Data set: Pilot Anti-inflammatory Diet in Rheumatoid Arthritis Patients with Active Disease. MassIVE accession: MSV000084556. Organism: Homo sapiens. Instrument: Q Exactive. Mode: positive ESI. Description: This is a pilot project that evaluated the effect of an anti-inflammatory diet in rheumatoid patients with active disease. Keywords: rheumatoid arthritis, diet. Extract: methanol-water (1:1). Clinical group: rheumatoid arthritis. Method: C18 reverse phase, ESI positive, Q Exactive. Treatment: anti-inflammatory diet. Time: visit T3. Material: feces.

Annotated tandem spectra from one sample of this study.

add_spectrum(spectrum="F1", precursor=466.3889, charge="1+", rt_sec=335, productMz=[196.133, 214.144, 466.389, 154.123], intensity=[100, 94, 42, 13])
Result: Tentative composition C28H52NO4+. Confidence 0.73.
Annotated peaks: 154.123 C9H16NO+; 196.133 C11H18NO2+; 214.144 C11H20NO3+; 466.389 C28H52NO4+ precursor

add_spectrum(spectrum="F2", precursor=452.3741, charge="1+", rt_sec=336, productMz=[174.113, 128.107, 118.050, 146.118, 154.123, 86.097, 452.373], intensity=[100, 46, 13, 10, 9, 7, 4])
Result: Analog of FA 19:1 amide of leucine; mass difference +42.0106, +C2H2O. So [M+H]+ of C27H49NO4. The formula is firmer than the structure.
Annotated peaks: 86.097 C5H12N+; 128.107 C7H14NO+; 174.113 C8H16NO3+; 452.373 C27H50NO4+ precursor

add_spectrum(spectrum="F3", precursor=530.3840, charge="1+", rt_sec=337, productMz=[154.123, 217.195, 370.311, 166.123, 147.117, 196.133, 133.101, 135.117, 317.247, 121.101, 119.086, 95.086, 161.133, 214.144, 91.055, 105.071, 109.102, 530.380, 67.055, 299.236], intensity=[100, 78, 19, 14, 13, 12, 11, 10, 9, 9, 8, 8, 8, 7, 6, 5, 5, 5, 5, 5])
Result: Ion formula C32H52NO5+; adduct and structure open. Confidence 0.97.
Annotated peaks: 67.055 C5H7+; 91.055 C7H7+; 95.086 C7H11+; 105.071 C8H9+; 109.102 C8H13+; 119.086 C9H11+; 121.101 C9H13+; 133.101 C10H13+; 135.117 C10H15+; 147.117 C11H15+; 154.123 C9H16NO+; 161.133 C12H17+; 166.123 C10H16NO+; 196.133 C11H18NO2+; 214.144 C11H20NO3+; 217.195 C16H25+; 299.236 C21H31O+; 317.247 C21H33O2+; 370.311 C25H40NO+; 530.380 C32H52NO5+ precursor

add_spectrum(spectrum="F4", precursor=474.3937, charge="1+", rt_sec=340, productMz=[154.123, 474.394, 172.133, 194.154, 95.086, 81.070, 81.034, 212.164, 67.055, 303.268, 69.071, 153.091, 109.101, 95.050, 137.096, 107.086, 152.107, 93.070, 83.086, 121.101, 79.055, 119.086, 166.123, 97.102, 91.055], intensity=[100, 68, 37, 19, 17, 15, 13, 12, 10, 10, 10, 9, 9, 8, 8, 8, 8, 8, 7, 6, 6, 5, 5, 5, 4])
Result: Ion formula C30H52NO3+; adduct and structure open. Confidence 0.96.
Annotated peaks: 67.055 C5H7+; 69.071 C5H9+; 79.055 C6H7+; 81.034 C5H5O+; 81.070 C6H9+; 83.086 C6H11+; 91.055 C7H7+; 93.070 C7H9+; 95.050 C6H7O+; 95.086 C7H11+; 97.102 C7H13+; 107.086 C8H11+; 109.101 C8H13+; 119.086 C9H11+; 121.101 C9H13+; 137.096 C9H13O+; 152.107 C9H14NO+; 153.091 C9H13O2+; 154.123 C9H16NO+; 166.123 C10H16NO+; 172.133 C9H18NO2+; 194.154 C12H20NO+; 212.164 C12H22NO2+; 303.268 C21H35O+; 474.394 C30H52NO3+ precursor

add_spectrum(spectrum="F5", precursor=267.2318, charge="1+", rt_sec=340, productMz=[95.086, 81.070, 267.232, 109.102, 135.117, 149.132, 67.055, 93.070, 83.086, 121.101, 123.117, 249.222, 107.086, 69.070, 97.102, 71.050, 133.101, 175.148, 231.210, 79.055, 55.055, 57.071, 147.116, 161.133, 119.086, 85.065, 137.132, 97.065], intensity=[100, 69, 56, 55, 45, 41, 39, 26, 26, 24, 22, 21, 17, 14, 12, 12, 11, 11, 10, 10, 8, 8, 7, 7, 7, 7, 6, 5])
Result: Ion formula C17H31O2+; adduct and structure open. Confidence 1.00.
Annotated peaks: 55.055 C4H7+; 57.071 C4H9+; 67.055 C5H7+; 69.070 C5H9+; 71.050 C4H7O+; 79.055 C6H7+; 81.070 C6H9+; 83.086 C6H11+; 85.065 C5H9O+; 93.070 C7H9+; 95.086 C7H11+; 97.065 C6H9O+; 97.102 C7H13+; 107.086 C8H11+; 109.102 C8H13+; 119.086 C9H11+; 121.101 C9H13+; 123.117 C9H15+; 133.101 C10H13+; 135.117 C10H15+; 137.132 C10H17+; 149.132 C11H17+; 231.210 C17H27+ (2 H2O lost); 249.222 C17H29O+ (H2O lost); 267.232 C17H31O2+ precursor
